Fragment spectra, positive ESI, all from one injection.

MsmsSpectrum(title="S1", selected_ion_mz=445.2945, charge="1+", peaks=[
    (69.0700, 75, "C5H9+"),
    (85.0648, 179, "C5H9O+"),
    (113.0597, 122, "C6H9O2+"),
    (133.1012, 187, "C10H13+"),
    (143.0856, 95, "C11H11+"),
    (191.1068, 74, "C12H15O2+"),
    (267.1744, 213, "C19H23O+"),
    (283.1694, 122, "C19H23O2+"),
    (285.1849, 999, "C19H25O2+"),
    (286.1885, 134),
    (369.2417, 73, "C24H33O3+ (C3H8O2 lost)"),
    (409.2729, 158, "C27H37O3+ (2 H2O lost)"),
    (427.2836, 302, "C27H39O4+ (H2O lost)"),
    (445.2940, 281, "C27H41O5+ (precursor)")
])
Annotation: The ion is C27H41O5+. Likely class: Steroids and steroid derivatives. RT 5.5 min.

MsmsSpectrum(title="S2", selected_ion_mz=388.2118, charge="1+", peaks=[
    (109.1012, 257, "C8H13+"),
    (126.0550, 198, "C6H8NO2+"),
    (138.0550, 212, "C7H8NO2+"),
    (144.0656, 330, "C6H10NO3+"),
    (152.0704, 333, "C8H10NO2+"),
    (159.1169, 209, "C12H15+"),
    (173.1325, 547, "C13H17+"),
    (180.0655, 464, "C9H10NO3+"),
    (199.1482, 668, "C15H19+"),
    (298.1800, 360, "C19H24NO2+ (C3H6O3 lost)"),
    (324.1956, 345, "C21H26NO2+ (CH2O2 + H2O lost)"),
    (342.2061, 999, "C21H28NO3+ (CH2O2 lost)"),
    (370.2014, 237, "C22H28NO4+ (H2O lost)"),
    (388.2120, 512, "C22H30NO5+ (precursor)")
])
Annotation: Likely formula C22H29NO5 ([M+H]+, ion C22H30NO5+). RT 5.5 min.

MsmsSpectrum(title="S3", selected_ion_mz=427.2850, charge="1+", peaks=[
    (69.0700, 156, "C5H9+"),
    (81.0700, 168, "C6H9+"),
    (85.0648, 486, "C5H9O+"),
    (113.0597, 257, "C6H9O2+"),
    (143.0856, 249, "C11H11+"),
    (249.1641, 238, "C19H21+"),
    (267.1744, 554, "C19H23O+"),
    (283.1694, 648, "C19H23O2+"),
    (284.1729, 187),
    (285.1849, 999, "C19H25O2+"),
    (286.1885, 161),
    (391.2625, 192, "C27H35O2+ (2 H2O lost)"),
    (409.2722, 462),
    (427.2824, 818, "C27H39O4+ (precursor)")
])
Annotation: The ion is C27H39O4+. RT 5.5 min.
Structure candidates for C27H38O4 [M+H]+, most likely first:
  CC1CCC2(OC1)OC1CC3C4CC(=O)C5=CC(=O)CCC5(C)C4CCC3(C)C1C2C, p=0.10
  CC1CCC2(OC1)OC1CC3C4=C(C(=O)CC3(C)C1C2C)C1(C)CCC(=O)CC1CC4 (in silico), p=0.03
  none of these, p=0.87

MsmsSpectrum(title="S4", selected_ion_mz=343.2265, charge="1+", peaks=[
    (67.0543, 150, "C5H7+"),
    (95.0491, 182, "C6H7O+"),
    (107.0855, 95, "C8H11+"),
    (109.1012, 999, "C8H13+"),
    (123.0440, 186, "C7H7O2+"),
    (145.1011, 89, "C11H13+"),
    (147.1168, 104, "C11H15+"),
    (155.0702, 129, "C8H11O3+"),
    (187.1481, 98, "C14H19+"),
    (189.1637, 97, "C14H21+"),
    (261.1484, 96, "C16H21O3+ (C6H10 lost)"),
    (311.2003, 76, "C21H27O2+ (CH4O lost)"),
    (325.2160, 80, "C22H29O2+ (H2O lost)"),
    (343.2267, 269, "C22H31O3+ (precursor)")
])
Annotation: The ion is C22H31O3+. RT 5.6 min.

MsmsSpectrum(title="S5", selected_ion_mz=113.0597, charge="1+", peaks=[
    (67.0544, 47, "C5H7+ (CH2O2 lost)"),
    (68.0496, 38),
    (69.0336, 613, "C4H5O+ (C2H4O lost)"),
    (69.0700, 34, "C5H9+ (CO2 lost)"),
    (70.0288, 47),
    (70.0652, 38),
    (71.0491, 27, "C4H7O+ (C2H2O lost)"),
    (79.0543, 49),
    (86.0599, 15),
    (95.0491, 33, "C6H7O+ (H2O lost)"),
    (96.0080, 33),
    (96.0807, 76),
    (97.0647, 16),
    (113.0597, 999, "C6H9O2+ (precursor)")
])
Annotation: The ion is C6H9O2+. Possibly formed in the source. RT 5.6 min.

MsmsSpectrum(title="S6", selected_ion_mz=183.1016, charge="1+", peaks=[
    (55.0545, 37, "C4H7+"),
    (67.0544, 22, "C5H7+"),
    (83.0491, 22, "C5H7O+"),
    (93.0335, 18, "C6H5O+ (C4H10O2 lost)"),
    (93.0699, 20, "C7H9+ (C3H6O3 lost)"),
    (95.0491, 25, "C6H7O+ (C4H8O2 lost)"),
    (95.0855, 22, "C7H11+ (C3H4O3 lost)"),
    (111.0441, 120, "C6H7O2+ (C4H8O lost)"),
    (119.0855, 26, "C9H11+ (CH2O2 + H2O lost)"),
    (123.0440, 114, "C7H7O2+ (C3H8O lost)"),
    (123.0803, 21, "C8H11O+ (C2H4O2 lost)"),
    (137.0961, 17, "C9H13O+ (CH2O2 lost)"),
    (165.0910, 112, "C10H13O2+ (H2O lost)"),
    (183.1016, 999, "C10H15O3+ (precursor)")
])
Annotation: The ion is C10H15O3+. RT 5.7 min.

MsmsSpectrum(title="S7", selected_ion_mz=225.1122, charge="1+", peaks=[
    (67.0543, 23),
    (95.0491, 48, "C6H7O+"),
    (109.1011, 24),
    (111.0440, 61, "C6H7O2+"),
    (119.0855, 32),
    (123.0440, 717, "C7H7O2+"),
    (123.0800, 24),
    (124.0473, 30),
    (137.0960, 37),
    (147.0804, 32),
    (165.0909, 198, "C10H13O2+ (C2H4O2 lost)"),
    (183.1015, 999, "C10H15O3+ (C2H2O lost)"),
    (184.1043, 165),
    (225.1106, 41, "C12H17O4+ (precursor)")
])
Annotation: Likely formula C12H16O4 ([M+H]+, ion C12H17O4+). RT 5.7 min.

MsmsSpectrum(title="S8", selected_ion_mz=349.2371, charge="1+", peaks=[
    (81.0699, 518, "C6H9+"),
    (95.0491, 410, "C6H7O+"),
    (95.0855, 411, "C7H11+"),
    (107.0855, 292, "C8H11+"),
    (109.1012, 777, "C8H13+"),
    (121.1012, 299, "C9H13+"),
    (123.0440, 574, "C7H7O2+"),
    (135.1167, 295, "C10H15+"),
    (141.0546, 512, "C7H9O3+"),
    (191.1795, 337, "C14H23+"),
    (221.1169, 486, "C13H17O3+"),
    (313.2160, 564, "C21H29O2+ (2 H2O lost)"),
    (331.2263, 670, "C21H31O3+ (H2O lost)"),
    (349.2363, 999, "C21H33O4+ (precursor)")
])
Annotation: Likely formula C21H32O4 ([M+H]+, ion C21H33O4+). RT 5.7 min.

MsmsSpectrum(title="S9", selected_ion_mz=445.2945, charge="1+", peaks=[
    (85.0648, 189, "C5H9O+"),
    (95.0491, 59, "C6H7O+"),
    (113.0597, 189, "C6H9O2+"),
    (173.0960, 58, "C12H13O+"),
    (267.1742, 999, "C19H23O+"),
    (268.1778, 134),
    (285.1847, 317, "C19H25O2+"),
    (297.2210, 114, "C21H29O+"),
    (369.2419, 132, "C24H33O3+ (C3H8O2 lost)"),
    (391.2628, 63, "C27H35O2+ (3 H2O lost)"),
    (409.2732, 188, "C27H37O3+ (2 H2O lost)"),
    (427.2838, 422, "C27H39O4+ (H2O lost)"),
    (428.2870, 85),
    (445.2944, 280, "C27H41O5+ (precursor)")
])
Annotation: The ion is C27H41O5+. RT 5.7 min.

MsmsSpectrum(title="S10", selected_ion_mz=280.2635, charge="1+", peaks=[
    (67.0544, 44, "C5H7+"),
    (69.0335, 15),
    (69.0699, 25, "C5H9+"),
    (70.0652, 480, "C4H8N+"),
    (81.0699, 56, "C6H9+"),
    (83.0855, 20, "C6H11+"),
    (93.0700, 21, "C7H9+"),
    (95.0855, 59, "C7H11+"),
    (107.0855, 35, "C8H11+"),
    (109.1012, 33, "C8H13+"),
    (121.1011, 20, "C9H13+"),
    (135.0804, 43, "C9H11O+"),
    (262.2532, 21, "C18H32N+ (H2O lost)"),
    (280.2633, 999, "C18H34NO+ (precursor)")
])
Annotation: The ion is C18H34NO+. RT 5.7 min.

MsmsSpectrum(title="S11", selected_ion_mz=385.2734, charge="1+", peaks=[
    (81.0699, 909, "C6H9+"),
    (93.0699, 708, "C7H9+"),
    (95.0855, 974, "C7H11+"),
    (107.0855, 999, "C8H11+"),
    (109.1012, 697, "C8H13+"),
    (119.0855, 565, "C9H11+"),
    (121.1011, 733, "C9H13+"),
    (135.1168, 643, "C10H15+"),
    (147.1168, 436, "C11H15+"),
    (149.1324, 559, "C11H17+"),
    (159.1167, 442, "C12H15+"),
    (215.1792, 377, "C16H23+"),
    (367.2626, 513, "C25H35O2+ (H2O lost)"),
    (385.2733, 865, "C25H37O3+ (precursor)")
])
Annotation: [M+H-H2O]+ of terpestacin (C25H38O4); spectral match. CC1=CCC2(C)C(=O)C(O)=C(C(C)CO)C2CC=C(C)C(O)CCC(C)=CCC1. RT 5.7 min.

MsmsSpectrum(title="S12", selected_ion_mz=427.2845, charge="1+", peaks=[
    (69.0700, 109, "C5H9+"),
    (81.0699, 108, "C6H9+"),
    (85.0648, 252, "C5H9O+"),
    (113.0597, 160, "C6H9O2+"),
    (133.1010, 108, "C10H13+"),
    (143.0856, 126, "C11H11+"),
    (195.1017, 108, "C11H15O3+"),
    (267.1743, 999, "C19H23O+"),
    (268.1775, 129),
    (283.1693, 414, "C19H23O2+"),
    (285.1848, 476, "C19H25O2+"),
    (391.2622, 126, "C27H35O2+ (2 H2O lost)"),
    (409.2722, 373, "C27H37O3+ (H2O lost)"),
    (427.2823, 663, "C27H39O4+ (precursor)")
])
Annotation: The ion is C27H39O4+. RT 5.7 min.

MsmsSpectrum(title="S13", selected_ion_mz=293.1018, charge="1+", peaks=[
    (197.0598, 29, "C13H9O2+ (C2H8O4 lost)"),
    (201.0910, 66, "C13H13O2+ (C2H4O4 lost)"),
    (203.1065, 25, "C13H15O2+ (C2H2O4 lost)"),
    (211.0752, 36, "C14H11O2+ (CH6O4 lost)"),
    (213.0910, 54, "C14H13O2+ (CH4O4 lost)"),
    (229.0859, 227, "C14H13O3+ (CH2O2 + H2O lost)"),
    (231.1015, 47, "C14H15O3+ (CH2O3 lost)"),
    (239.0701, 66, "C15H11O3+ (3 H2O lost)"),
    (257.0807, 999, "C15H13O4+ (2 H2O lost)"),
    (258.0842, 84),
    (275.0913, 315, "C15H15O5+ (H2O lost)"),
    (275.2007, 42),
    (276.0944, 27),
    (293.1018, 42, "C15H17O6+ (precursor)")
])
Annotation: Formula C15H16O6, ion [M+H]+. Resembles Altenuene (C1C(O)C(O)C=C2c3cc(OC)cc(O)c3C(=O)OC12C) but not peak for peak; possibly an isomer. RT 5.7 min.

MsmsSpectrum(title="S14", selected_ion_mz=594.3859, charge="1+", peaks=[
    (58.0654, 352, "C3H8N+"),
    (70.0652, 139),
    (86.0600, 171, "C4H8NO+"),
    (100.1120, 359, "C6H14N+"),
    (114.0549, 494, "C5H8NO2+"),
    (143.0815, 329, "C6H11N2O2+"),
    (194.1175, 999, "C11H16NO2+"),
    (257.1495, 285, "C12H21N2O4+"),
    (326.2071, 327, "C16H28N3O4+"),
    (354.2017, 165),
    (439.2910, 783, "C22H39N4O5+"),
    (440.2939, 113),
    (467.2859, 590, "C23H39N4O6+"),
    (594.3854, 438, "C30H52N5O7+ (precursor)")
])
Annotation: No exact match. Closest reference: cyclo[N(Me)Ala-bAla-D-OLeu-Pro-Ile-N(Me)Ile], CCC(C)C1NC(=O)C2CCCN2C(=O)C(CC(C)C)OC(=O)CCNC(=O)C(C)N(C)C(=O)C(C(C)CC)N(C)C1=O ([M+H]+ 608.4018), shifted by -14.0157 (-CH2). (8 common, 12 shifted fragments) Likely C30H51N5O7, observed as [M+H]+. Treat the relationship as a lead only. RT 5.7 min.

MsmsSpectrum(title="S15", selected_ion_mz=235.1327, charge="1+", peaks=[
    (105.0698, 56, "C8H9+"),
    (119.0855, 68, "C9H11+"),
    (139.0390, 57, "C7H7O3+ (C7H12 lost)"),
    (142.0777, 59, "C11H10+•"),
    (147.1167, 82, "C11H15+ (C3H4O3 lost)"),
    (157.1011, 134, "C12H13+ (C2H6O3 lost)"),
    (159.1167, 144, "C12H15+ (C2H4O3 lost)"),
    (175.1117, 159, "C12H15O+ (C2H4O2 lost)"),
    (185.0960, 114, "C13H13O+ (CH6O2 lost)"),
    (189.1274, 120, "C13H17O+ (CH2O2 lost)"),
    (191.1429, 60, "C13H19O+ (CO2 lost)"),
    (193.1223, 74, "C12H17O2+ (C2H2O lost)"),
    (203.1065, 102, "C13H15O2+ (CH4O lost)"),
    (235.1327, 999, "C14H19O3+ (precursor)")
])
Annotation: The ion is C14H19O3+. RT 5.7 min.

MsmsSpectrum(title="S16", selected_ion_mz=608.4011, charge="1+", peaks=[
    (58.0654, 222, "C3H8N+"),
    (86.0600, 126, "C4H8NO+"),
    (100.1120, 203, "C6H14N+"),
    (114.0549, 564, "C5H8NO2+"),
    (157.0971, 408, "C7H13N2O2+"),
    (175.1076, 155, "C7H15N2O3+"),
    (194.1175, 999, "C11H16NO2+"),
    (213.1596, 176, "C11H21N2O2+"),
    (271.1652, 156, "C13H23N2O4+"),
    (340.2225, 133, "C17H30N3O4+"),
    (368.2543, 132, "C19H34N3O4+"),
    (453.3067, 808, "C23H41N4O5+"),
    (481.3016, 799, "C24H41N4O6+"),
    (608.4013, 469, "C31H54N5O7+ (precursor)")
])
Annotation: The ion is C31H54N5O7+. RT 5.7 min.

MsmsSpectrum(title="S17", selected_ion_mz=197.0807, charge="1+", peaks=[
    (81.0699, 228, "C6H9+"),
    (105.0699, 45, "C8H9+ (C2H4O4 lost)"),
    (109.0647, 264, "C7H9O+ (C3H4O3 lost)"),
    (125.0232, 62, "C6H5O3+ (C4H8O lost)"),
    (125.0596, 34, "C7H9O2+ (C3H4O2 lost)"),
    (133.0647, 79, "C9H9O+ (CH2O2 + H2O lost)"),
    (137.0597, 666, "C8H9O2+ (C2H4O2 lost)"),
    (139.0389, 41, "C7H7O3+ (C3H6O lost)"),
    (142.0498, 44),
    (151.0753, 77, "C9H11O2+ (CH2O2 lost)"),
    (153.0909, 107, "C9H13O2+ (CO2 lost)"),
    (179.0702, 36, "C10H11O3+ (H2O lost)"),
    (181.0859, 47),
    (197.0807, 999, "C10H13O4+ (precursor)")
])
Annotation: The ion is C10H13O4+. RT 5.8 min.

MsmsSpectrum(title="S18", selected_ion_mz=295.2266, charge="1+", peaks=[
    (67.0544, 534, "C5H7+"),
    (71.0856, 254, "C5H11+"),
    (81.0699, 426, "C6H9+"),
    (83.0855, 275, "C6H11+"),
    (93.0699, 365, "C7H9+"),
    (95.0855, 335, "C7H11+"),
    (97.1012, 394, "C7H13+"),
    (107.0855, 352, "C8H11+"),
    (109.1012, 375, "C8H13+"),
    (121.1012, 256, "C9H13+"),
    (125.0961, 397, "C8H13O+"),
    (189.1122, 280),
    (277.2161, 999, "C18H29O2+ (H2O lost)"),
    (295.2274, 358, "C18H31O3+ (precursor)")
])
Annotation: The ion is C18H31O3+. RT 5.8 min.

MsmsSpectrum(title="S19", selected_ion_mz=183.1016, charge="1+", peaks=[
    (55.0545, 40, "C4H7+"),
    (67.0544, 23, "C5H7+"),
    (83.0491, 29, "C5H7O+"),
    (93.0335, 23, "C6H5O+ (C4H10O2 lost)"),
    (93.0699, 20, "C7H9+ (C3H6O3 lost)"),
    (95.0491, 30, "C6H7O+ (C4H8O2 lost)"),
    (95.0855, 23, "C7H11+ (C3H4O3 lost)"),
    (111.0440, 131, "C6H7O2+ (C4H8O lost)"),
    (119.0855, 29, "C9H11+ (CH2O2 + H2O lost)"),
    (123.0440, 124, "C7H7O2+ (C3H8O lost)"),
    (123.0803, 23, "C8H11O+ (C2H4O2 lost)"),
    (147.0803, 19, "C10H11O+ (2 H2O lost)"),
    (165.0910, 113, "C10H13O2+ (H2O lost)"),
    (183.1016, 999, "C10H15O3+ (precursor)")
])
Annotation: The ion is C10H15O3+. RT 5.8 min.

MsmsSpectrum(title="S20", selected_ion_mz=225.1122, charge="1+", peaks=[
    (93.0699, 23),
    (95.0491, 46, "C6H7O+"),
    (109.1012, 25),
    (111.0440, 59, "C6H7O2+"),
    (119.0856, 29),
    (123.0440, 653, "C7H7O2+"),
    (123.0800, 23),
    (124.0474, 29),
    (137.0961, 34),
    (147.0804, 32),
    (165.0910, 195, "C10H13O2+ (C2H4O2 lost)"),
    (183.1016, 999, "C10H15O3+ (C2H2O lost)"),
    (184.1044, 173),
    (225.1110, 43, "C12H17O4+ (precursor)")
])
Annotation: Likely formula C12H16O4 ([M+H]+, ion C12H17O4+). RT 5.9 min.

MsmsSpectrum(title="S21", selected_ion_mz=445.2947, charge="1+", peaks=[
    (85.0648, 132, "C5H9O+"),
    (95.0492, 61, "C6H7O+"),
    (113.0597, 147, "C6H9O2+"),
    (267.1742, 163, "C19H23O+"),
    (285.1847, 999, "C19H25O2+"),
    (286.1880, 127),
    (313.2159, 157, "C21H29O2+"),
    (369.2419, 166, "C24H33O3+ (C3H8O2 lost)"),
    (391.2627, 117, "C27H35O2+ (3 H2O lost)"),
    (409.2733, 656, "C27H37O3+ (2 H2O lost)"),
    (410.2768, 115),
    (427.2838, 521, "C27H39O4+ (H2O lost)"),
    (428.2867, 102),
    (445.2943, 359, "C27H41O5+ (precursor)")
])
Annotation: The ion is C27H41O5+. Likely class: Steroids and steroid derivatives. RT 5.9 min.

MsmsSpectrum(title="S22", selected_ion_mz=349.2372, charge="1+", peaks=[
    (81.0699, 313, "C6H9+"),
    (95.0492, 328, "C6H7O+"),
    (95.0855, 319, "C7H11+"),
    (109.1012, 999, "C8H13+"),
    (121.1012, 313, "C9H13+"),
    (123.0441, 474, "C7H7O2+"),
    (135.1169, 347, "C10H15+"),
    (141.0546, 439, "C7H9O3+"),
    (191.1067, 458, "C12H15O2+"),
    (191.1795, 384, "C14H23+"),
    (221.1165, 270, "C13H17O3+"),
    (295.2056, 327, "C21H27O+ (3 H2O lost)"),
    (313.2166, 522, "C21H29O2+ (2 H2O lost)"),
    (331.2271, 992, "C21H31O3+ (H2O lost)")
])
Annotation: The ion is C21H33O4+. Likely class: Prenol lipids. RT 5.9 min.

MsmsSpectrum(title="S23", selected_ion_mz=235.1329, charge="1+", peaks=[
    (119.0856, 76, "C9H11+"),
    (139.0390, 79, "C7H7O3+ (C7H12 lost)"),
    (142.0777, 63, "C11H10+•"),
    (147.1169, 86, "C11H15+ (C3H4O3 lost)"),
    (157.1012, 120, "C12H13+ (C2H6O3 lost)"),
    (159.1168, 156, "C12H15+ (C2H4O3 lost)"),
    (161.0962, 55, "C11H13O+ (C3H6O2 lost)"),
    (175.1118, 171, "C12H15O+ (C2H4O2 lost)"),
    (185.0962, 104, "C13H13O+ (CH6O2 lost)"),
    (189.1275, 119, "C13H17O+ (CH2O2 lost)"),
    (191.1431, 59, "C13H19O+ (CO2 lost)"),
    (193.1224, 72, "C12H17O2+ (C2H2O lost)"),
    (203.1066, 93, "C13H15O2+ (CH4O lost)"),
    (235.1329, 999, "C14H19O3+ (precursor)")
])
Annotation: The ion is C14H19O3+. RT 5.9 min.

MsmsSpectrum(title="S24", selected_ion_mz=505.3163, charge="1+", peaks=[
    (85.0648, 164, "C5H9O+"),
    (113.0597, 131, "C6H9O2+"),
    (143.0856, 143, "C11H11+"),
    (161.0960, 266, "C11H13O+"),
    (173.0961, 242, "C12H13O+"),
    (191.1067, 749, "C12H15O2+"),
    (203.1066, 143, "C13H15O2+"),
    (225.1638, 514, "C17H21+"),
    (249.1639, 290, "C19H21+"),
    (267.1744, 555, "C19H23O+"),
    (285.1848, 999, "C19H25O2+"),
    (345.2057, 138, "C21H29O4+"),
    (429.2636, 130, "C26H37O5+ (C3H8O2 lost)"),
    (487.3051, 318, "C29H43O6+ (H2O lost)")
])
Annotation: The ion is C29H45O7+. RT 5.9 min.

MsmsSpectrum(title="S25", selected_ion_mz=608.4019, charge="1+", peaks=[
    (58.0654, 211, "C3H8N+"),
    (86.0600, 115, "C4H8NO+"),
    (100.1121, 185, "C6H14N+"),
    (114.0550, 451, "C5H8NO2+"),
    (157.0971, 396, "C7H13N2O2+"),
    (175.1077, 141, "C7H15N2O3+"),
    (194.1176, 999, "C11H16NO2+"),
    (212.1281, 120, "C11H18NO3+"),
    (213.1596, 125, "C11H21N2O2+"),
    (271.1653, 140, "C13H23N2O4+"),
    (368.2543, 133, "C19H34N3O4+"),
    (453.3070, 742, "C23H41N4O5+"),
    (481.3018, 613, "C24H41N4O6+"),
    (608.4017, 346, "C31H54N5O7+ (precursor)")
])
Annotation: The ion is C31H54N5O7+. Likely class: Peptidomimetics. RT 5.9 min.

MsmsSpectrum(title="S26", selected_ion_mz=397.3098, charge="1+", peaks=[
    (69.0700, 198, "C5H9+"),
    (81.0699, 107, "C6H9+"),
    (109.1012, 156, "C8H13+"),
    (133.1012, 94, "C10H13+"),
    (145.1011, 130, "C11H13+"),
    (147.1168, 283, "C11H15+"),
    (157.1012, 162, "C12H13+"),
    (159.1168, 128, "C12H15+"),
    (161.1324, 143, "C12H17+"),
    (210.1125, 105),
    (253.1950, 999, "C19H25+"),
    (254.1984, 139),
    (379.2993, 111, "C27H39O+ (H2O lost)"),
    (397.3098, 484, "C27H41O2+ (precursor)")
])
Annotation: The ion is C27H41O2+. RT 5.9 min.

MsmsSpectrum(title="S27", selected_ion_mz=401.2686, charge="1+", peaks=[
    (55.0546, 175, "C4H7+"),
    (81.0699, 240, "C6H9+"),
    (83.0491, 616, "C5H7O+"),
    (95.0855, 229, "C7H11+"),
    (107.0855, 271, "C8H11+"),
    (109.0649, 175, "C7H9O+"),
    (121.1011, 224, "C9H13+"),
    (133.1012, 273, "C10H13+"),
    (135.1168, 225, "C10H15+"),
    (147.1169, 166, "C11H15+"),
    (165.1274, 311, "C11H17O+"),
    (201.1638, 181, "C15H21+"),
    (383.2584, 179, "C25H35O3+ (H2O lost)"),
    (401.2690, 999, "C25H37O4+ (precursor)")
])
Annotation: Likely formula C25H36O4 ([M+H]+, ion C25H37O4+). RT 5.9 min.

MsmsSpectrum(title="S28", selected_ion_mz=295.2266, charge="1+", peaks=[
    (67.0544, 347, "C5H7+"),
    (71.0856, 258, "C5H11+"),
    (81.0699, 427, "C6H9+"),
    (83.0855, 258, "C6H11+"),
    (93.0699, 312, "C7H9+"),
    (95.0855, 339, "C7H11+"),
    (99.0805, 238, "C6H11O+"),
    (107.0855, 274, "C8H11+"),
    (109.1012, 281, "C8H13+"),
    (125.0961, 225, "C8H13O+"),
    (133.0648, 335, "C9H9O+"),
    (165.1275, 235, "C11H17O+"),
    (259.0963, 227),
    (277.2163, 999, "C18H29O2+ (H2O lost)")
])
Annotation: The ion is C18H31O3+. RT 6.0 min.

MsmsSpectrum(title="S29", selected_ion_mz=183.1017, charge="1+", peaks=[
    (55.0545, 39, "C4H7+"),
    (67.0543, 21, "C5H7+"),
    (83.0491, 23, "C5H7O+"),
    (93.0335, 18, "C6H5O+ (C4H10O2 lost)"),
    (93.0698, 20, "C7H9+ (C3H6O3 lost)"),
    (95.0491, 30, "C6H7O+ (C4H8O2 lost)"),
    (95.0854, 21, "C7H11+ (C3H4O3 lost)"),
    (111.0440, 121, "C6H7O2+ (C4H8O lost)"),
    (119.0855, 28, "C9H11+ (CH2O2 + H2O lost)"),
    (123.0440, 122, "C7H7O2+ (C3H8O lost)"),
    (123.0803, 24, "C8H11O+ (C2H4O2 lost)"),
    (137.0961, 18, "C9H13O+ (CH2O2 lost)"),
    (165.0909, 110, "C10H13O2+ (H2O lost)"),
    (183.1015, 999, "C10H15O3+ (precursor)")
])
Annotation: The ion is C10H15O3+. RT 6.0 min.

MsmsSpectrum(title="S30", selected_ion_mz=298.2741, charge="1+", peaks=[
    (57.0702, 177, "C4H9+"),
    (67.0543, 180, "C5H7+"),
    (69.0699, 220, "C5H9+"),
    (71.0856, 184, "C5H11+"),
    (81.0699, 316, "C6H9+"),
    (83.0855, 240, "C6H11+"),
    (95.0855, 305, "C7H11+"),
    (97.1012, 211, "C7H13+"),
    (107.0855, 113, "C8H11+"),
    (109.1011, 184, "C8H13+"),
    (123.1167, 109, "C9H15+"),
    (245.2263, 101),
    (280.2633, 999, "C18H34NO+ (H2O lost)"),
    (281.2698, 110)
])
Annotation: Level 3: related to SPB 17:1;O2, with +C (+12.0000 Da). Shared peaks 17, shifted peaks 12. Ion C18H36NO2+, neutral C18H35NO2. Treat the relationship as a lead only. RT 6.0 min.

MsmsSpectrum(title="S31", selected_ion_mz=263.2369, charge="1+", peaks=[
    (67.0543, 449, "C5H7+"),
    (81.0699, 736, "C6H9+"),
    (83.0855, 160, "C6H11+"),
    (93.0699, 151, "C7H9+"),
    (95.0855, 748, "C7H11+"),
    (107.0855, 136, "C8H11+"),
    (109.1012, 517, "C8H13+"),
    (121.1011, 207, "C9H13+"),
    (123.1168, 271, "C9H15+"),
    (133.1012, 160, "C10H13+"),
    (161.1324, 164, "C12H17+"),
    (165.1638, 141, "C12H21+ (C6H10O lost)"),
    (245.2263, 488, "C18H29+ (H2O lost)"),
    (263.2368, 999, "C18H31O+ (precursor)")
])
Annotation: The ion is C18H31O+. RT 6.0 min.

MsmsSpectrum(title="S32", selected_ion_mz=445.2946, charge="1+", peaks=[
    (85.0648, 148, "C5H9O+"),
    (113.0597, 126, "C6H9O2+"),
    (143.0855, 135, "C11H11+"),
    (191.1067, 125, "C12H15O2+"),
    (225.1635, 81, "C17H21+"),
    (267.1743, 155, "C19H23O+"),
    (285.1848, 999, "C19H25O2+"),
    (286.1886, 135),
    (303.1954, 84, "C19H27O3+"),
    (313.2160, 78, "C21H29O2+"),
    (369.2419, 110, "C24H33O3+ (C3H8O2 lost)"),
    (409.2733, 291, "C27H37O3+ (2 H2O lost)"),
    (427.2838, 384, "C27H39O4+ (H2O lost)"),
    (445.2944, 209, "C27H41O5+ (precursor)")
])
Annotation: The ion is C27H41O5+. RT 6.0 min.

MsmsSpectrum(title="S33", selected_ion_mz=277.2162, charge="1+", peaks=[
    (67.0543, 190, "C5H7+"),
    (81.0699, 271, "C6H9+"),
    (93.0699, 300, "C7H9+"),
    (95.0855, 191, "C7H11+"),
    (107.0855, 195, "C8H11+"),
    (121.1012, 243, "C9H13+"),
    (123.1168, 136, "C9H15+"),
    (133.1012, 148, "C10H13+"),
    (135.1168, 186, "C10H15+"),
    (147.1168, 175, "C11H15+"),
    (149.1324, 162, "C11H17+"),
    (217.1949, 168, "C16H25+ (C2H4O2 lost)"),
    (259.2057, 135, "C18H27O+ (H2O lost)"),
    (277.2162, 999, "C18H29O2+ (precursor)")
])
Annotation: The ion is C18H29O2+. Possibly formed in the source. RT 6.1 min.

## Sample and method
Organism: Alternaria
Acquired on: Q Exactive
Material: fungal culture extract
Method: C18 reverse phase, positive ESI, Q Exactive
Time: 3 weeks
Extract: ethyl acetate
Dataset: Chemical and Genetic Fungal Diversity
